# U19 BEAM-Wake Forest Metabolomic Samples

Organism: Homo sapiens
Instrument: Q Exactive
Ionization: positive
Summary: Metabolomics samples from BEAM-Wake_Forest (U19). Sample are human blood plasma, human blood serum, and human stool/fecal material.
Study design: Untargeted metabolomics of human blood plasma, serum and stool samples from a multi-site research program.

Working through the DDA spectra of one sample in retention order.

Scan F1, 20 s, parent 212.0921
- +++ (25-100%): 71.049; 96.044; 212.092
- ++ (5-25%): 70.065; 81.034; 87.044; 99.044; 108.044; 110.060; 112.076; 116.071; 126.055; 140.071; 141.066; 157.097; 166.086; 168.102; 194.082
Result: Ion C10H14NO4+, likely [M+H]+ of C10H13NO4; structure open. (p = 0.72).
Peak assignments: 70.065 C4H8N+ (C6H6O4 lost); 71.049 C4H7O+ (C6H7NO3 lost); 81.034 C5H5O+ (C5H9NO3 lost); 87.044 C4H7O2+ (C6H7NO2 lost); 96.044 C5H6NO+ (C5H8O3 lost); 99.044 C5H7O2+ (C5H7NO2 lost); 108.044 C6H6NO+ (C4H8O3 lost); 110.060 C6H8NO+ (C4H6O3 lost); 112.076 C6H10NO+ (C4H4O3 lost); 116.071 C5H10NO2+ (C5H4O2 lost); 126.055 C6H8NO2+ (C4H6O2 lost); 140.071 C7H10NO2+ (C3H4O2 lost); 166.086 C9H12NO2+ (CH2O2 lost); 168.102 C9H14NO2+ (CO2 lost); 194.082 C10H12NO3+ (H2O lost); 212.092 precursor

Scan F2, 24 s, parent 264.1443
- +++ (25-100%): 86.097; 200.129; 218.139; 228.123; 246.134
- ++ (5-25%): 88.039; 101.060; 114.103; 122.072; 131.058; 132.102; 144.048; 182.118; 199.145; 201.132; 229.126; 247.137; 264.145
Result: Ion C11H22NO6+, likely [M+H]+ of C11H21NO6; structure open. Class: Carboxylic acids and derivatives. (p = 0.98).
Peak assignments: 86.097 C5H12N+ (C6H10O6 lost); 88.039 C3H6NO2+ (C8H16O4 lost); 101.060 C5H9O2+ (C6H13NO4 lost); 132.102 C6H14NO2+ (C5H8O4 lost); 182.118 C10H16NO2+ (CH6O4 lost); 200.129 C10H18NO3+ (CH2O2 + H2O lost); 218.139 C10H20NO4+ (CH2O2 lost); 228.123 C11H18NO4+ (2 H2O lost); 246.134 C11H20NO5+ (H2O lost); 264.145 precursor
Ranked candidates for C11H21NO6 [M+H]+: 19% CC(C)CC(NCC(=O)C(O)C(O)CO)C(=O)O; 6% CC(C)CC(NCC1(O)OCC(O)C1O)C(=O)O (in silico); 75% other

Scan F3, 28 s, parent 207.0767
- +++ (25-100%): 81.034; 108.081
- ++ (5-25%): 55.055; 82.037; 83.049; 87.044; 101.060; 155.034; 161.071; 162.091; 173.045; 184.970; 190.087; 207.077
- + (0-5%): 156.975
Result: Tentative composition C10H11N2O3+. (p = 0.79).
Peak assignments: 55.055 C4H7+ (C6H4N2O3 lost); 81.034 C5H5O+ (C5H6N2O2 lost); 83.049 C5H7O+ (C5H4N2O2 lost); 87.044 C4H7O2+ (C6H4N2O lost); 108.081 C7H10N+ (C3HNO3 lost); 161.071 C9H9N2O+ (CH2O2 lost); 207.077 precursor

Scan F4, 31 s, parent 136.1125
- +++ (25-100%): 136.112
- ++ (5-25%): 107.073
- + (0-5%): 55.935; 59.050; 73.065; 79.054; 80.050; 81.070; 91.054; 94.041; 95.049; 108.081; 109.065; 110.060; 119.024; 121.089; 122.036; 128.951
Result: Ion formula C9H14N+; adduct and structure open. (p = 0.98).
Peak assignments: 79.054 C6H7+ (C3H7N lost); 80.050 C5H6N+ (C4H8 lost); 81.070 C6H9+ (C3H5N lost); 91.054 C7H7+ (C2H7N lost); 107.073 C7H9N+•; 108.081 C7H10N+ (C2H4 lost); 121.089 C8H11N+•; 136.112 precursor

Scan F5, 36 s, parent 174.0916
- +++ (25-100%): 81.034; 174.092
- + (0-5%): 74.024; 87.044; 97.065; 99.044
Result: Ion formula C11H12NO+; adduct and structure open. (p = 0.91).
Peak assignments: 81.034 C5H5O+ (C6H7N lost); 97.065 C6H9O+ (C5H3N lost); 174.092 precursor

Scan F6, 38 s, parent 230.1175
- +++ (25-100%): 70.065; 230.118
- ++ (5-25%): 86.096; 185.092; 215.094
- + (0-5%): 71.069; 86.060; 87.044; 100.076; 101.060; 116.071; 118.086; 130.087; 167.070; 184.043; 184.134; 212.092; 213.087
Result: Ion formula C14H16NO2+; adduct and structure open. (p = 0.97).
Peak assignments: 70.065 C4H8N+ (C10H8O2 lost); 86.060 C4H8NO+ (C10H8O lost); 87.044 C4H7O2+ (C10H9N lost); 100.076 C5H10NO+ (C9H6O lost); 101.060 C5H9O2+ (C9H7N lost); 116.071 C5H10NO2+ (C9H6 lost); 130.087 C6H12NO2+ (C8H4 lost); 215.094 C13H13NO2+•; 230.118 precursor

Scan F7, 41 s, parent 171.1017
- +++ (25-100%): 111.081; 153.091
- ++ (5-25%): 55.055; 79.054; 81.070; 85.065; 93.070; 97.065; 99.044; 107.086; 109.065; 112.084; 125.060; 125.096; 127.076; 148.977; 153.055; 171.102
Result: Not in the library, but it fragments like 6-[(2Z)-pent-2-en-1-yl]oxan-2-one (CCC=CCC1CCCC(=O)O1) offset by +1.9793 = +O -CH2. Likely C9H14O3, observed as [M+H]+. The scaffold is a hypothesis.
Peak assignments: 55.055 C4H7+ (C5H8O3 lost); 79.054 C6H7+ (C3H8O3 lost); 81.070 C6H9+ (C3H6O3 lost); 85.065 C5H9O+ (C4H6O2 lost); 93.070 C7H9+ (C2H6O3 lost); 97.065 C6H9O+ (C3H6O2 lost); 99.044 C5H7O2+ (C4H8O lost); 107.086 C8H11+ (CH2O2 + H2O lost); 109.065 C7H9O+ (C2H6O2 lost); 111.081 C7H11O+ (C2H4O2 lost); 125.060 C7H9O2+ (C2H6O lost); 125.096 C8H13O+ (CH2O2 lost); 127.076 C7H11O2+ (C2H4O lost); 153.091 C9H13O2+ (H2O lost); 171.102 precursor

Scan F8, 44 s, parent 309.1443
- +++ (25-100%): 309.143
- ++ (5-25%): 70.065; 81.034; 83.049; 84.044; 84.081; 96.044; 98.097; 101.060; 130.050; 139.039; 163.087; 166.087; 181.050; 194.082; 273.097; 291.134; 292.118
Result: Ion formula C15H21N2O5+; adduct and structure open. (p = 0.97).
Peak assignments: 70.065 C4H8N+; 81.034 C5H5O+; 83.049 C5H7O+; 84.044 C4H6NO+; 84.081 C5H10N+; 96.044 C5H6NO+; 98.097 C6H12N+; 101.060 C5H9O2+; 130.050 C5H8NO3+ (C10H13NO2 lost); 139.039 C7H7O3+ (C8H14N2O2 lost); 163.087 C9H11N2O+ (C6H10O4 lost); 166.087 C9H12NO2+ (C6H9NO3 lost); 181.050 C9H9O4+ (C6H12N2O lost); 194.082 C10H12NO3+ (C5H9NO2 lost); 291.134 C15H19N2O4+ (H2O lost); 292.118 C15H18NO5+ (NH3 lost); 309.143 precursor

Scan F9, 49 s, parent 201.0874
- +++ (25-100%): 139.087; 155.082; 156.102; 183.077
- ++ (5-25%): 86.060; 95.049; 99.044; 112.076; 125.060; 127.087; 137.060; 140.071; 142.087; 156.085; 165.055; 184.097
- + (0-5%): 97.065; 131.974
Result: Ion C8H13N2O4+, likely [M+H]+ of C8H12N2O4; structure open. (p = 0.94).
Peak assignments: 86.060 C4H8NO+ (C4H5NO3 lost); 95.049 C6H7O+ (C2H6N2O3 lost); 97.065 C6H9O+ (C2H4N2O3 lost); 99.044 C5H7O2+ (C3H6N2O2 lost); 112.076 C6H10NO+ (C2H3NO3 lost); 125.060 C7H9O2+ (CH4N2O2 lost); 127.087 C6H11N2O+ (C2H2O3 lost); 139.087 C7H11N2O+ (CH2O3 lost); 140.071 C7H10NO2+ (CH3NO2 lost); 142.087 C7H12NO2+ (CHNO2 lost); 155.082 C7H11N2O2+ (CH2O2 lost); 183.077 C8H11N2O3+ (H2O lost)

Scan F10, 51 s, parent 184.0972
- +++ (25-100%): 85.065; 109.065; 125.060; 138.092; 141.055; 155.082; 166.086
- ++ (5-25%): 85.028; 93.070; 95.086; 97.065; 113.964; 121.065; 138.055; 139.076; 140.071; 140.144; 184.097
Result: Ion formula C9H14NO3+; adduct and structure open. (p = 1.00).
Peak assignments: 85.028 C4H5O2+ (C5H9NO lost); 85.065 C5H9O+ (C4H5NO2 lost); 93.070 C7H9+ (C2H5NO3 lost); 95.086 C7H11+ (C2H3NO3 lost); 97.065 C6H9O+ (C3H5NO2 lost); 109.065 C7H9O+ (C2H5NO2 lost); 121.065 C8H9O+ (CH5NO2 lost); 125.060 C7H9O2+ (C2H5NO lost); 138.055 C7H8NO2+ (C2H6O lost); 138.092 C8H12NO+ (CH2O2 lost); 139.076 C8H11O2+ (CH3NO lost); 140.071 C7H10NO2+ (C2H4O lost); 141.055 C7H9O3+ (C2H5N lost); 166.086 C9H12NO2+ (H2O lost); 184.097 precursor

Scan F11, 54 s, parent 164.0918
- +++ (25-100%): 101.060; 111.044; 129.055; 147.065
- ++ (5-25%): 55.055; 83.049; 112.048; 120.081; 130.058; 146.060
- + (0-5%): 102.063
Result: Ion formula C6H14NO4+; adduct and structure open. (p = 1.00).
Peak assignments: 55.055 C4H7+ (C2H7NO4 lost); 83.049 C5H7O+ (CH7NO3 lost); 101.060 C5H9O2+ (CH5NO2 lost); 111.044 C6H7O2+ (2 H2O + NH3 lost); 129.055 C6H9O3+ (H2O + NH3 lost); 147.065 C6H11O4+ (NH3 lost)

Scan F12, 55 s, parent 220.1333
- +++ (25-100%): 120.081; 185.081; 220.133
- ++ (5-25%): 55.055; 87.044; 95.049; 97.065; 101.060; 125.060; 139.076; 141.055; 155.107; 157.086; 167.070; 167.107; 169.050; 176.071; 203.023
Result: Ion formula C13H18NO2+; adduct and structure open. (p = 0.93).
Peak assignments: 55.055 C4H7+ (C9H11NO2 lost); 87.044 C4H7O2+ (C9H11N lost); 95.049 C6H7O+ (C7H11NO lost); 97.065 C6H9O+ (C7H9NO lost); 101.060 C5H9O2+ (C8H9N lost); 120.081 C8H10N+ (C5H8O2 lost); 125.060 C7H9O2+ (C6H9N lost); 139.076 C8H11O2+ (C5H7N lost); 155.107 C9H15O2+ (C4H3N lost); 167.107 C10H15O2+ (C3H3N lost); 176.071 C10H10NO2+ (C3H8 lost); 220.133 precursor

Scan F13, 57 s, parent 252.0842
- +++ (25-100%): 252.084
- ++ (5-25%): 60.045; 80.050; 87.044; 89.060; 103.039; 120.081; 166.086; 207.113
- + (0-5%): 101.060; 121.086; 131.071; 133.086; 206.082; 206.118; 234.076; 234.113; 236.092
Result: Ion formula C10H15NNaO5+; adduct and structure open. Class: Carboxylic acids and derivatives. This ion alone may not settle the call. (p = 0.98).
Peak assignments: 60.045 C2H6NO+ (C8H9NaO4 lost); 80.050 C5H6N+ (C5H9NaO5 lost); 87.044 C4H7O2+ (C6H8NNaO3 lost); 89.060 C4H9O2+ (C6H6NNaO3 lost); 101.060 C5H9O2+ (C5H6NNaO3 lost); 103.039 C4H7O3+ (C6H8NNaO2 lost); 120.081 C8H10N+ (C2H5NaO5 lost); 131.071 C6H11O3+ (C4H4NNaO2 lost); 133.086 C6H13O3+ (C4H2NNaO2 lost); 166.086 C9H12NO2+ (CH3NaO3 lost); 252.084 precursor

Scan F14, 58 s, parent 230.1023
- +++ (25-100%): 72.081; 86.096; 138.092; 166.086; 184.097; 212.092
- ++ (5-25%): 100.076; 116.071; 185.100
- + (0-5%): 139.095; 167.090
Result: Ion formula C10H16NO5+; adduct and structure open. Class: Carboxylic acids and derivatives. (p = 1.00).
Peak assignments: 72.081 C4H10N+ (C6H6O5 lost); 86.096 C5H12N+ (C5H4O5 lost); 100.076 C5H10NO+ (C5H6O4 lost); 116.071 C5H10NO2+ (C5H6O3 lost); 138.092 C8H12NO+ (C2H4O4 lost); 166.086 C9H12NO2+ (CH2O2 + H2O lost); 184.097 C9H14NO3+ (CH2O2 lost); 212.092 C10H14NO4+ (H2O lost)

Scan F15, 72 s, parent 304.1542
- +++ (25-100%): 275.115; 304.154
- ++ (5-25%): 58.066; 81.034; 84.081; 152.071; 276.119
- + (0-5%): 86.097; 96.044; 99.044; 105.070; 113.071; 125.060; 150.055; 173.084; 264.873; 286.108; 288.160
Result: Tentative composition C17H22NO4+. (p = 0.86).
Peak assignments: 58.066 C3H8N+; 81.034 C5H5O+; 84.081 C5H10N+; 86.097 C5H12N+; 96.044 C5H6NO+; 99.044 C5H7O2+; 105.070 C8H9+ (C9H13NO4 lost); 125.060 C7H9O2+ (C10H13NO2 lost); 150.055 C8H8NO2+ (C9H14O2 lost); 152.071 C8H10NO2+ (C9H12O2 lost); 275.115 C15H17NO4+•; 304.154 precursor
Ranked candidates for C17H21NO4 [M+H]+: 25% Hydromorphinol, CN1CCC23c4c5ccc(O)c4OC2C(O)CCC3(O)C1C5; 75% other

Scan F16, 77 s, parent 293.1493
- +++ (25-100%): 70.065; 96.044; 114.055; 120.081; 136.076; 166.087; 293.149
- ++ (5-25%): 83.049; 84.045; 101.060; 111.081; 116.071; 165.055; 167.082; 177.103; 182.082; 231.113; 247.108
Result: Ion C15H21N2O4+, likely [M+H]+ of C15H20N2O4; structure open. (p = 0.80).
Peak assignments: 70.065 C4H8N+; 83.049 C5H7O+; 84.045 C4H6NO+; 96.044 C5H6NO+ (C10H15NO3 lost); 101.060 C5H9O2+ (C10H12N2O2 lost); 111.081 C7H11O+ (C8H10N2O3 lost); 114.055 C5H8NO2+ (C10H13NO2 lost); 116.071 C5H10NO2+ (C10H11NO2 lost); 120.081 C8H10N+ (C7H11NO4 lost); 136.076 C8H10NO+ (C7H11NO3 lost); 165.055 C9H9O3+ (C6H12N2O lost); 166.087 C9H12NO2+ (C6H9NO2 lost); 167.082 C8H11N2O2+ (C7H10O2 lost); 177.103 C10H13N2O+ (C5H8O3 lost); 182.082 C9H12NO3+ (C6H9NO lost); 231.113 C13H15N2O2+ (C2H6O2 lost); 247.108 C13H15N2O3+ (C2H6O lost); 293.149 precursor

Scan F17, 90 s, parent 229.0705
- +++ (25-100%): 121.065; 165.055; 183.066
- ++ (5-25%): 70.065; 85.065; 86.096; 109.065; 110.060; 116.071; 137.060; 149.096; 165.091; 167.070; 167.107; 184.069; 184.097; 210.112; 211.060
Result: C10H13O6+ fits the precursor and fragments; [M+H]+ of C10H12O6. Structure not assigned.
Peak assignments: 85.065 C5H9O+ (C5H4O5 lost); 109.065 C7H9O+ (C3H4O5 lost); 121.065 C8H9O+ (C2H4O5 lost); 137.060 C8H9O2+ (C2H4O4 lost); 165.055 C9H9O3+ (CH2O2 + H2O lost); 167.070 C9H11O3+ (CH2O3 lost); 183.066 C9H11O4+ (CH2O2 lost); 211.060 C10H11O5+ (H2O lost)

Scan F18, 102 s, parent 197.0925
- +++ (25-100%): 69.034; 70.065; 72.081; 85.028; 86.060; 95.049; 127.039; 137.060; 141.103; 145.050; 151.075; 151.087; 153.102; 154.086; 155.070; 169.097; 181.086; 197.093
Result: Level 4: C9H12N2O3 | [M+H]+.
Peak assignments: 69.034 C4H5O+ (C5H8N2O2 lost); 70.065 C4H8N+ (C5H5NO3 lost); 72.081 C4H10N+ (C5H3NO3 lost); 85.028 C4H5O2+ (C5H8N2O lost); 86.060 C4H8NO+ (C5H5NO2 lost); 95.049 C6H7O+ (C3H6N2O2 lost); 127.039 C6H7O3+ (C3H6N2 lost); 137.060 C8H9O2+ (CH4N2O lost); 141.103 C7H13N2O+ (C2O2 lost); 151.087 C8H11N2O+ (CH2O2 lost); 153.102 C8H13N2O+ (CO2 lost); 154.086 C8H12NO2+ (HNCO lost); 155.070 C8H11O3+ (CH2N2 lost); 169.097 C8H13N2O2+ (CO lost); 197.093 precursor

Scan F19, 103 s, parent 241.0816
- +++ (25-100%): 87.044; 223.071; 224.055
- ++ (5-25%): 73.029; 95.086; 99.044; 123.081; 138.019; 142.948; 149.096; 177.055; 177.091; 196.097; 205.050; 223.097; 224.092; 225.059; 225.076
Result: Ion formula C10H13N2O5+; adduct and structure open. (p = 0.99).
Peak assignments: 73.029 C3H5O2+ (C7H8N2O3 lost); 87.044 C4H7O2+ (C6H6N2O3 lost); 95.086 C7H11+ (C3H2N2O5 lost); 99.044 C5H7O2+ (C5H6N2O3 lost); 123.081 C8H11O+ (C2H2N2O4 lost); 138.019 C6H4NO3+ (C4H9NO2 lost); 223.071 C10H11N2O4+ (H2O lost); 224.055 C10H10NO5+ (NH3 lost)

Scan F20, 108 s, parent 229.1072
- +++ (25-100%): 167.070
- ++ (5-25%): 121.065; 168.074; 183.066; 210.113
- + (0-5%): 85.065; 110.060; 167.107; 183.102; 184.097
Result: Ion C11H17O5+, likely [M+H]+ of C11H16O5; structure open. (p = 0.95).
Peak assignments: 85.065 C5H9O+ (C6H8O4 lost); 121.065 C8H9O+ (C3H8O4 lost); 167.070 C9H11O3+ (C2H6O2 lost); 167.107 C10H15O2+ (CH2O3 lost); 183.066 C9H11O4+ (C2H6O lost); 183.102 C10H15O3+ (CH2O2 lost)
